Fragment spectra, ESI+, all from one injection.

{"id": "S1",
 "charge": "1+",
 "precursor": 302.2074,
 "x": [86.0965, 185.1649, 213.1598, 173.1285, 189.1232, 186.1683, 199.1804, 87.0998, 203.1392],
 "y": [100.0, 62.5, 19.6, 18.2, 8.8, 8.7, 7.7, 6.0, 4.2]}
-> Ion C14H28N3O4+, likely [M+H]+ of C14H27N3O4; structure open. Class: Polypeptides. RT 1.5 min.

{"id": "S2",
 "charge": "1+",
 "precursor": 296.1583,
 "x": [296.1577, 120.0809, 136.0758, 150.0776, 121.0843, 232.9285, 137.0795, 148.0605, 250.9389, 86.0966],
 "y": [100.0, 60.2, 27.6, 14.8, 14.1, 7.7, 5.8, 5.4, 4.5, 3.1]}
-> Ion C12H23N3NaO4+, likely [M+Na]+ of C12H23N3O4; structure open. This ion alone may not settle the call. RT 1.7 min.

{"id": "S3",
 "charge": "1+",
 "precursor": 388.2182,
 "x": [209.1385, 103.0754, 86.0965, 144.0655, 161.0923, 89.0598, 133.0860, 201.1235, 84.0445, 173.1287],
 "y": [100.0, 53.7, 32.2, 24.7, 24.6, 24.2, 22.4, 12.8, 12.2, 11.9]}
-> Ion formula C15H34NO10+; adduct and structure open. RT 1.3 min.

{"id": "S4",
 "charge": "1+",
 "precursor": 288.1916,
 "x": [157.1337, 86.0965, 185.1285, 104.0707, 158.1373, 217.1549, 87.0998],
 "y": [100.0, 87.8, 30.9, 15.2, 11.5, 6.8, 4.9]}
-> Ion C13H26N3O4+, likely [M+H]+ of C13H25N3O4; structure open. Class: Polypeptides. RT 1.6 min.

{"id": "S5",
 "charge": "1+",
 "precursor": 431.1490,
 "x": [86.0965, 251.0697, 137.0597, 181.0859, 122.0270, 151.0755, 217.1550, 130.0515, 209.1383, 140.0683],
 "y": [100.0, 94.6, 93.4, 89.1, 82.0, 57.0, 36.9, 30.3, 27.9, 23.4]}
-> Ion C18H27N2O8S+, likely [M+H]+ of C18H26N2O8S; structure open. RT 1.2 min.
Possible structures for C18H26N2O8S [M+H]+ (probability): COc1cc(C(CCO)SCC(NC(=O)CCC(N)C(=O)O)C(=O)O)ccc1O (in silico), p=11% | other, p=89%

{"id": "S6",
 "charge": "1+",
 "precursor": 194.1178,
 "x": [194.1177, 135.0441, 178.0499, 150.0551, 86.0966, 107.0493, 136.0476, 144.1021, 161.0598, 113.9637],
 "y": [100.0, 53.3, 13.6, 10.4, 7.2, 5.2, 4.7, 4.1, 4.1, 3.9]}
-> Ion formula C11H16NO2+; adduct and structure open. RT 1.6 min.

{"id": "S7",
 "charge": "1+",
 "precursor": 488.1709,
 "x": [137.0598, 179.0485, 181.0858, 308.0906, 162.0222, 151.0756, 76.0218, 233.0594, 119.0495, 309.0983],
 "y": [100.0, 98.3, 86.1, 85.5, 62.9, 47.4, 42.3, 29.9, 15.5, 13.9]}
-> Ion C20H30N3O9S+, likely [M+H]+ of C20H29N3O9S; structure open. RT 1.1 min.
Possible structures for C20H29N3O9S [M+H]+ (probability): COc1cc(C(CCO)SCC(NC(=O)CCC(N)C(=O)O)C(=O)NCC(=O)O)ccc1O (in silico), p=18% | COc1cc(CC(CO)SCC(NC(=O)CCC(N)C(=O)O)C(=O)NCC(=O)O)ccc1O, p=6% | other, p=76%

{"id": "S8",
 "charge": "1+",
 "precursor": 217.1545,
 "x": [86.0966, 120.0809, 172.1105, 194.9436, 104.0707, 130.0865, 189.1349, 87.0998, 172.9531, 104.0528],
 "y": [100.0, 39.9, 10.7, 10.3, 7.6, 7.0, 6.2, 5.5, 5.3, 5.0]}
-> Ion C10H21N2O3+, likely [M+H]+ of C10H20N2O3; structure open. RT 1.6 min.

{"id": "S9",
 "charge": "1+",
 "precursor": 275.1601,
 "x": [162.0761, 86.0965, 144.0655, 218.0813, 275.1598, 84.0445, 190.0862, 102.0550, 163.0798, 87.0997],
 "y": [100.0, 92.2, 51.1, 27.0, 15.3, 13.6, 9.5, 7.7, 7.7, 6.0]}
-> Ion C12H23N2O5+, likely [M+H]+ of C12H22N2O5; structure open. RT 1.4 min.

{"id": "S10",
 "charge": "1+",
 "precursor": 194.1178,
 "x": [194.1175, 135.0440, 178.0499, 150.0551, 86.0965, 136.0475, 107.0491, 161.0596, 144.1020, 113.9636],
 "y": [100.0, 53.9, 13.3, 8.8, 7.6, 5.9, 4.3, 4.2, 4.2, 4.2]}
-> Ion formula C11H16NO2+; adduct and structure open. RT 1.5 min.

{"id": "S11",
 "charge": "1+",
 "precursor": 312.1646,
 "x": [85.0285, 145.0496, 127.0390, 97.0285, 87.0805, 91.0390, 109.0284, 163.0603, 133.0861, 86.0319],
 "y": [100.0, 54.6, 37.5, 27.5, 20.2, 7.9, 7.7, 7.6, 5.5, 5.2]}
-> Ion C12H26NO8+, likely [M+NH4]+ of C12H22O8; structure open. RT 1.5 min.

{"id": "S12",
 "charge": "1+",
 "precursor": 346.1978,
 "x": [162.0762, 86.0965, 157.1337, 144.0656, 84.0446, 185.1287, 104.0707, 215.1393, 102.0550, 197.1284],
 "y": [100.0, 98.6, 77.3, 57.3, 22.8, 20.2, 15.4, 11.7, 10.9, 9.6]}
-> Ion C15H28N3O6+, likely [M+H]+ of C15H27N3O6; structure open. RT 1.7 min.

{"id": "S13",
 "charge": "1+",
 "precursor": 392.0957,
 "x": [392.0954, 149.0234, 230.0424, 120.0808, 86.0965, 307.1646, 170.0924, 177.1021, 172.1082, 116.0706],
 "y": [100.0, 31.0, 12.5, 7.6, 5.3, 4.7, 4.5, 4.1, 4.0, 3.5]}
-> Ion C16H19NNaO9+, likely [M+Na]+ of C16H19NO9; structure open. This ion alone may not settle the call. RT 1.5 min.

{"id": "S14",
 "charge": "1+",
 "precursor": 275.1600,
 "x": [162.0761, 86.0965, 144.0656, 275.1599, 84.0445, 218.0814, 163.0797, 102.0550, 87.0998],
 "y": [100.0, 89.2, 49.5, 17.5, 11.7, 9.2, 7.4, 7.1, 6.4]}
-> Ion C12H23N2O5+, likely [M+H]+ of C12H22N2O5; structure open. Class: Carboxylic acids and derivatives. RT 1.5 min.
Possible structures for C12H22N2O5 [M+H]+ (probability): COC(=O)C(CCC(=O)O)NC(=O)C(N)CC(C)C (in silico), p=11% | other, p=89%

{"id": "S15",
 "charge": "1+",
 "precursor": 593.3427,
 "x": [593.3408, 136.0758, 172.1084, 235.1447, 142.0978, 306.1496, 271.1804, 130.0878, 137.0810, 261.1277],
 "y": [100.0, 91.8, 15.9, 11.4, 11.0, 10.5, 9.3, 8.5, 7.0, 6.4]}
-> Unknown. RT 1.6 min.

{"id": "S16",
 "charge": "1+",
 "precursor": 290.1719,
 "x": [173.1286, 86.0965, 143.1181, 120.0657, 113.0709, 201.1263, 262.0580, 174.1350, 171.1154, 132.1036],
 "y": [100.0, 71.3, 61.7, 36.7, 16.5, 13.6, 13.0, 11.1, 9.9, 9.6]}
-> Ion C12H24N3O5+, likely [M+H]+ of C12H23N3O5; structure open. RT 1.1 min.
Possible structures for C12H23N3O5 [M+H]+ (probability): Leu-Ser-Ala, CC(C)CC(N)C(=O)NC(CO)C(=O)NC(C)C(=O)O, p=8% | Ser-Leu-Ala, CC(C)CC(NC(=O)C(N)CO)C(=O)NC(C)C(=O)O, p=7% | Gly-Leu-Thr, CC(C)CC(NC(=O)CN)C(=O)NC(C(=O)O)C(C)O, p=6% | other, p=79%

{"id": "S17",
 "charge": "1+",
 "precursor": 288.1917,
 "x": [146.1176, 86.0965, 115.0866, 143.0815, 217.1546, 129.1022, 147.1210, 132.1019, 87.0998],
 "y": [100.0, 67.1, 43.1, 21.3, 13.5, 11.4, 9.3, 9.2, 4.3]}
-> Ion C13H26N3O4+, likely [M+H]+ of C13H25N3O4; structure open. Class: Polypeptides. RT 2.0 min.
Possible structures for C13H25N3O4 [M+H]+ (probability): COC(=O)C(CC(C)C)NC(=O)C(C)NC(=O)C(C)N (in silico), p=12% | CCC(C)C(NC(=O)C(C)NC(=O)C(C)N)C(=O)OC (in silico), p=4% | other, p=84%

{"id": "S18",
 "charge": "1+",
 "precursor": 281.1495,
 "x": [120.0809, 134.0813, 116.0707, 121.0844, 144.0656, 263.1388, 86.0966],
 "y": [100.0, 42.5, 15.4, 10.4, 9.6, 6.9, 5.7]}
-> Ion C14H21N2O4+, likely [M+H]+ of C14H20N2O4; structure open. RT 1.7 min.
Possible structures for C14H20N2O4 [M+H]+ (probability): COC(=O)C(NC(=O)C(N)Cc1ccccc1)C(C)O (in silico), p=21% | other, p=79%

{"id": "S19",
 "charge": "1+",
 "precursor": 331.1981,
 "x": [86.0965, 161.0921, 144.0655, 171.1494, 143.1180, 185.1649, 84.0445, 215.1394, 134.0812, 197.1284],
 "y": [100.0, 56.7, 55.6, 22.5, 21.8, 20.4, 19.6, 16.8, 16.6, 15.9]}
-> Ion C14H27N4O5+, likely [M+H]+ of C14H26N4O5; structure open. RT 1.2 min.

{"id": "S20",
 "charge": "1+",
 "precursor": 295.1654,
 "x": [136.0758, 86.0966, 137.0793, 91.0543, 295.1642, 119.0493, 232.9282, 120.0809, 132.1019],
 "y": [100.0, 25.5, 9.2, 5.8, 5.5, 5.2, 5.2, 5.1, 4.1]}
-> Ion formula C15H23N2O4+; adduct and structure open. RT 1.4 min.

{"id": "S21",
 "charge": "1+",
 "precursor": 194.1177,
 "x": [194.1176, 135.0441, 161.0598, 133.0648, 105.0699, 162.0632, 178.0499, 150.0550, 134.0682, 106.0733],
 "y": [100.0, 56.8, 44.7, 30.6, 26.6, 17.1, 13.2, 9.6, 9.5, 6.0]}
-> Ion formula C11H16NO2+; adduct and structure open. RT 1.7 min.

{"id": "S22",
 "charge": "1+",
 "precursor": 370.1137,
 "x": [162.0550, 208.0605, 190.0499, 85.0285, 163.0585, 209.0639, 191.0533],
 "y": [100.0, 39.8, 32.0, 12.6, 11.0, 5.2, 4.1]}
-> Ion C16H20NO9+, likely [M+H]+ of C16H19NO9; structure open. RT 1.5 min.
Possible structures for C16H19NO9 [M+H]+ (probability): 7-hydroxy-2-oxindole-3-acetic acid beta-glucoside, O=C(O)CC1C(=O)Nc2c(OC3OC(CO)C(O)C(O)C3O)cccc21, p=15% | other, p=85%

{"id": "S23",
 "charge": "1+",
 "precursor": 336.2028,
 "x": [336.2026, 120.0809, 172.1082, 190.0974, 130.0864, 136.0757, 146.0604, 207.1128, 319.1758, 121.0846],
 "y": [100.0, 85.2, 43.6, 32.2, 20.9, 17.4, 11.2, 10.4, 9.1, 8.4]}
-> Ion C16H26N5O3+, likely [M+H]+ of C16H25N5O3; structure open. RT 1.2 min.
Possible structures for C16H25N5O3 [M+H]+ (probability): COC(=O)C(CCCNC(=N)N)NC(=O)C(N)Cc1ccccc1 (in silico), p=9% | N=C(N)NCCCCC(NC(=O)C(N)Cc1ccccc1)C(=O)O (in silico), p=4% | other, p=87%

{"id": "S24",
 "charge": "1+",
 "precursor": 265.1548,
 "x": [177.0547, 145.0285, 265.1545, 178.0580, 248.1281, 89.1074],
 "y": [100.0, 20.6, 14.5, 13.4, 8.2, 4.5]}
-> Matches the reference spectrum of Feruloylputrescine. Formula C14H20N2O3, ion [M+H]+, structure COc1cc(C=CC(=O)NCCCCN)ccc1O. RT 1.6 min.

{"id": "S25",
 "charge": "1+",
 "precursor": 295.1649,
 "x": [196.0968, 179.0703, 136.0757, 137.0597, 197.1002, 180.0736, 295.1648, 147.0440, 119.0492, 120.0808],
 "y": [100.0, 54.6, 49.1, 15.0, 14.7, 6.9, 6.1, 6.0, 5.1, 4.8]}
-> Ion C15H23N2O4+, likely [M+H]+ of C15H22N2O4; structure open. Class: Carboxylic acids and derivatives. RT 1.9 min.
Possible structures for C15H22N2O4 [M+H]+ (probability): COC(=O)C(Cc1ccc(O)cc1)NC(=O)C(N)C(C)C, p=18% | other, p=82%

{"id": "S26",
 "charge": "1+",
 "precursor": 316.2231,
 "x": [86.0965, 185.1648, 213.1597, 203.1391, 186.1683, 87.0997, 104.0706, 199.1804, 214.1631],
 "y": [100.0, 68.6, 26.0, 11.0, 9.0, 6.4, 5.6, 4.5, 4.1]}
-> Ion C15H30N3O4+, likely [M+H]+ of C15H29N3O4; structure open. RT 1.8 min.

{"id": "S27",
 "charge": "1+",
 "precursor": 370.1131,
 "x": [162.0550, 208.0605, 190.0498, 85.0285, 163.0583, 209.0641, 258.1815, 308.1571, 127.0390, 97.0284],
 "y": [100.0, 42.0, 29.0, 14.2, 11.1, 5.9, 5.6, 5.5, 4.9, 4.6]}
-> Ion C16H20NO9+, likely [M+H]+ of C16H19NO9; structure open. RT 1.3 min.
Possible structures for C16H19NO9 [M+H]+ (probability): 7-hydroxy-2-oxindole-3-acetic acid beta-glucoside, O=C(O)CC1C(=O)Nc2c(OC3OC(CO)C(O)C(O)C3O)cccc21, p=15% | other, p=85%

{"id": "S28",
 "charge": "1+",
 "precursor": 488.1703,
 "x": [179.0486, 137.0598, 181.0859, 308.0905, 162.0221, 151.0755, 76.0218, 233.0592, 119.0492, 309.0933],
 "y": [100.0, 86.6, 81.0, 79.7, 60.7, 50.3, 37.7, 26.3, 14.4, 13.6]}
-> Ion C20H30N3O9S+, likely [M+H]+ of C20H29N3O9S; structure open. RT 1.2 min.
Possible structures for C20H29N3O9S [M+H]+ (probability): COc1cc(C(CCO)SCC(NC(=O)CCC(N)C(=O)O)C(=O)NCC(=O)O)ccc1O (in silico), p=18% | COc1cc(CC(CO)SCC(NC(=O)CCC(N)C(=O)O)C(=O)NCC(=O)O)ccc1O, p=6% | other, p=76%

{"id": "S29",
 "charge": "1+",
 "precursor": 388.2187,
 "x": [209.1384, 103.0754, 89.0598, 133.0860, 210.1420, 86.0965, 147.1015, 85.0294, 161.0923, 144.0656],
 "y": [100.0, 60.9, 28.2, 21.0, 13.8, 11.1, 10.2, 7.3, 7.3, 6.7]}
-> Ion C15H34NO10+, likely [M+NH4]+ of C15H30O10; structure open. RT 1.2 min.
Possible structures for C15H30O10 [M+NH4]+ (probability): COCCOCCOCCOCCOC1OC(CO)C(O)C(O)C1O (in silico), p=22% | other, p=78%

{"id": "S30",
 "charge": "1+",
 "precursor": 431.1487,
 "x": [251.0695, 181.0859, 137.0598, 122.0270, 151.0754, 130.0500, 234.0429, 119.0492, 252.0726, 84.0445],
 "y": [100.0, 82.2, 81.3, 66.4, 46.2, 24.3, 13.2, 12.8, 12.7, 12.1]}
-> Ion C18H27N2O8S+, likely [M+H]+ of C18H26N2O8S; structure open. RT 1.4 min.
Possible structures for C18H26N2O8S [M+H]+ (probability): COc1cc(C(CCO)SCC(NC(=O)CCC(N)C(=O)O)C(=O)O)ccc1O (in silico), p=11% | other, p=89%

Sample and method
Sample origin: Zea mays with Bacillus subtilis
MS platform: Q-Exactive
Preparation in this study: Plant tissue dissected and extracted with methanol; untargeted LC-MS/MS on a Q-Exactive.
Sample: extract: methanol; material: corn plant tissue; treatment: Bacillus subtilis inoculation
Data set: Corn-Bacillus Interaction V
Repository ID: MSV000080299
